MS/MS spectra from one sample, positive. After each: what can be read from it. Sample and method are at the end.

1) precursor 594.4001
    [84.0808, 193] (C5H10N+)
    [85.0285, 70] (C4H5O2+)
    [91.0390, 59] (C3H7O3+)
    [97.0285, 47] (C5H5O2+)
    [105.0698, 43] (C8H9+)
    [107.0855, 52] (C8H11+)
    [112.0757, 75] (C6H10NO+)
    [121.1012, 38]
    [131.0856, 50] (C10H11+)
    [140.1068, 42] (C8H14NO+)
    [145.1011, 62] (C11H13+)
    [147.1168, 105] (C11H15+)
    [149.0961, 42] (C10H13O+)
    [159.1169, 71] (C12H15+)
    [161.1325, 250] (C12H17+)
    [173.1323, 56] (C13H17+)
    [255.2105, 370] (C19H27+)
    [273.2208, 50] (C19H29O+)
    [435.2742, 149] (C25H39O6+ (loss of C8H17NO2))
    [576.3893, 1000] (C33H54NO7+ (loss of H2O))
    [577.3749, 49] (C33H53O8+ (loss of NH3))
    [594.3998, 277] (precursor)
Annotation: Ion C33H56NO8+, likely [M+H]+ of C33H55NO8; structure open. Class: Steroids and steroid derivatives. Retention time: 8.4 min.
Possible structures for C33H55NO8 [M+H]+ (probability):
CC1CNC2(OC3CC4C5CCC6CC(OC7OC(CO)C(O)C(O)C7O)CCC6(C)C5CCC4(C)C3C2C)C(O)C1 (in silico) (0.12)
other (0.88)

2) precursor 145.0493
    [71.0494, 94] (C4H7O+ (loss of C2H2O3))
    [73.0286, 28]
    [81.0336, 184] (C5H5O+ (loss of CH2O2 + H2O))
    [83.0129, 39]
    [85.0285, 1000] (C4H5O2+ (loss of C2H4O2))
    [89.0387, 25]
    [91.0541, 23]
    [97.0284, 387] (C5H5O2+ (loss of CH4O2))
    [99.0440, 224] (C5H7O2+ (loss of CH2O2))
    [105.0699, 39]
    [109.0285, 108] (C6H5O2+ (loss of 2 H2O))
    [117.0699, 63]
    [121.9661, 295]
    [122.0192, 61]
    [127.0390, 105] (C6H7O3+ (loss of H2O))
    [130.0777, 29]
    [145.0495, 84] (precursor)
Annotation: The ion is C6H9O4+. Possibly formed in the source. Retention time: 8.5 min.

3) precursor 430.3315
    [98.0600, 46] (C5H8NO+)
    [105.0699, 65] (C8H9+)
    [107.0855, 65] (C8H11+)
    [119.0855, 46] (C9H11+)
    [121.1011, 51] (C9H13+)
    [133.1011, 54] (C10H13+)
    [135.1167, 50] (C10H15+)
    [140.1070, 692] (C8H14NO+)
    [145.1012, 65] (C11H13+)
    [147.1168, 129] (C11H15+)
    [159.1169, 109] (C12H15+)
    [161.1325, 711] (C12H17+)
    [164.1071, 52] (C10H14NO+)
    [165.0911, 82] (C10H13O2+)
    [173.1324, 67] (C13H17+)
    [214.1436, 81] (C11H20NO3+)
    [255.2105, 403] (C19H27+ (loss of C8H17NO3))
    [273.2209, 1000] (C19H29O+ (loss of C8H15NO2))
    [384.3266, 55] (C26H42NO+ (loss of CH2O2))
    [412.3209, 651] (C27H42NO2+ (loss of H2O))
    [413.3055, 71] (C27H41O3+ (loss of NH3))
    [430.3314, 277] (precursor)
Annotation: The ion is C27H44NO3+. Retention time: 8.5 min.

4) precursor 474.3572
    [84.0808, 109] (C5H10N+)
    [93.0699, 43] (C7H9+)
    [105.0698, 61] (C8H9+)
    [107.0855, 74] (C8H11+)
    [121.1011, 60] (C9H13+)
    [131.0855, 117] (C10H11+)
    [133.1012, 38]
    [140.1069, 53] (C8H14NO+)
    [145.1011, 64] (C11H13+)
    [147.1167, 87] (C11H15+)
    [149.0961, 140] (C10H13O+)
    [159.1169, 71] (C12H15+)
    [161.1325, 434] (C12H17+)
    [162.1278, 56] (C11H16N+)
    [163.1118, 85] (C11H15O+)
    [255.2105, 249] (C19H27+)
    [273.2208, 581] (C19H29O+)
    [385.3101, 206] (C26H41O2+ (loss of C3H7NO2))
    [396.3262, 92] (C27H42NO+ (loss of C2H6O3))
    [414.3365, 1000] (C27H44NO2+ (loss of C2H4O2))
    [456.3474, 46] (C29H46NO3+ (loss of H2O))
    [474.3575, 510] (precursor)
Annotation: The ion is C29H48NO4+. Class: Steroids and steroid derivatives. Retention time: 8.5 min.

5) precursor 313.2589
    [71.0494, 24] (C4H7O+)
    [71.0858, 23] (C5H11+)
    [72.0810, 191] (C4H10N+)
    [73.0651, 65] (C4H9O+)
    [81.0701, 28] (C6H9+)
    [99.0804, 25] (C6H11O+)
    [114.1026, 84] (C5H12N3+ (loss of C11H21NO2))
    [115.0865, 24] (C5H11N2O+ (loss of C11H22N2O))
    [128.1180, 116] (C6H14N3+ (loss of C10H19NO2))
    [129.1022, 60] (C6H13N2O+ (loss of C10H20N2O))
    [141.1273, 448] (C9H17O+ (loss of C7H16N4O))
    [168.1381, 85] (C10H18NO+ (loss of C6H15N3O))
    [169.1223, 192] (C10H17O2+ (loss of C6H16N4))
    [182.1539, 30] (C11H20NO+ (loss of C5H13N3O))
    [221.2015, 24] (C14H25N2+ (loss of C2H8N2O2))
    [222.1854, 25] (C14H24NO+ (loss of C2H9N3O))
    [239.2117, 223] (C14H27N2O+ (loss of C2H6N2O))
    [240.1958, 257] (C14H26NO2+ (loss of C2H7N3))
    [257.2222, 56] (C14H29N2O2+ (loss of C2H4N2))
    [282.2165, 59] (C15H28N3O2+ (loss of CH5N))
    [296.2322, 101] (C16H30N3O2+ (loss of NH3))
    [313.2590, 1000] (precursor)
Annotation: Formula only (level 4): C16H32N4O2, [M+H]+. Retention time: 8.5 min.

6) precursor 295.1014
    [71.0131, 80] (C3H3O2+)
    [73.0286, 1000] (C3H5O2+)
    [81.0337, 31]
    [85.0285, 661] (C4H5O2+)
    [87.0441, 63] (C4H7O2+)
    [91.0389, 45] (C3H7O3+)
    [97.0284, 797] (C5H5O2+ (loss of C6H14O7))
    [99.0440, 23]
    [103.0387, 21]
    [109.0286, 38]
    [115.0390, 700] (C5H7O3+ (loss of C6H12O6))
    [127.0390, 143] (C6H7O3+ (loss of C5H12O6))
    [133.0495, 172] (C5H9O4+ (loss of C6H10O5))
    [145.0495, 141] (C6H9O4+ (loss of C5H10O5))
    [163.0601, 28]
    [241.0700, 28]
Annotation: The ion is C11H19O9+. Retention time: 8.5 min.

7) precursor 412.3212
    [81.0700, 29] (C6H9+)
    [84.0809, 49] (C5H10N+)
    [93.0698, 29] (C7H9+)
    [105.0699, 53] (C8H9+)
    [107.0854, 37] (C8H11+)
    [110.0600, 42] (C6H8NO+)
    [119.0855, 30] (C9H11+)
    [121.1011, 28] (C9H13+)
    [133.1012, 28] (C10H13+)
    [140.1070, 299] (C8H14NO+)
    [145.1012, 39] (C11H13+)
    [147.1168, 64] (C11H15+)
    [159.1169, 50] (C12H15+)
    [161.1325, 346] (C12H17+)
    [164.1070, 44] (C10H14NO+)
    [173.1326, 32] (C13H17+)
    [236.1558, 38] (C18H20+•)
    [251.1793, 33] (C19H23+ (loss of C8H19NO2))
    [255.2106, 160] (C19H27+ (loss of C8H15NO2))
    [269.1898, 59] (C19H25O+ (loss of C8H17NO))
    [273.2209, 346] (C19H29O+ (loss of C8H13NO))
    [412.3209, 1000] (precursor)
Annotation: The ion is C27H42NO2+. Another ion of the same compound would help confirm this. Retention time: 8.5 min.

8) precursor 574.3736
    [84.0807, 80] (C5H10N+)
    [85.0285, 94] (C4H5O2+)
    [91.0389, 92] (C3H7O3+)
    [97.0284, 70] (C5H5O2+)
    [105.0698, 69] (C8H9+)
    [121.1012, 56] (C9H13+)
    [131.0854, 77] (C10H11+)
    [140.1069, 640] (C8H14NO+)
    [145.1011, 79] (C11H13+)
    [147.1167, 157] (C11H15+)
    [149.0963, 56] (C10H13O+)
    [157.1012, 71] (C12H13+)
    [159.1169, 109] (C12H15+)
    [161.1324, 275] (C12H17+)
    [164.1072, 67] (C10H14NO+)
    [173.1326, 62] (C13H17+)
    [251.1792, 117] (C19H23+)
    [253.1949, 113] (C19H25+)
    [255.2105, 516] (C19H27+)
    [273.2211, 64] (C19H29O+)
    [435.2740, 174] (C25H39O6+ (loss of C8H13NO))
    [574.3737, 1000] (precursor)
Annotation: The ion is C33H52NO7+. Retention time: 8.5 min.

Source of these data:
Organism or sample type: Solanum lycopersicum
Acquired on: Q Exactive
Study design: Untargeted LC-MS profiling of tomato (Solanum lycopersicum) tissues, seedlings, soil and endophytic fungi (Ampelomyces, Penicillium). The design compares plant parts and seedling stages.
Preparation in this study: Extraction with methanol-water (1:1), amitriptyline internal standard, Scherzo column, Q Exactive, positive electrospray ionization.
Extract: methanol-water (1:1)
Material: Roots
Method: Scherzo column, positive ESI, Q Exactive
Title: Tomato Endophyte Positive Mode
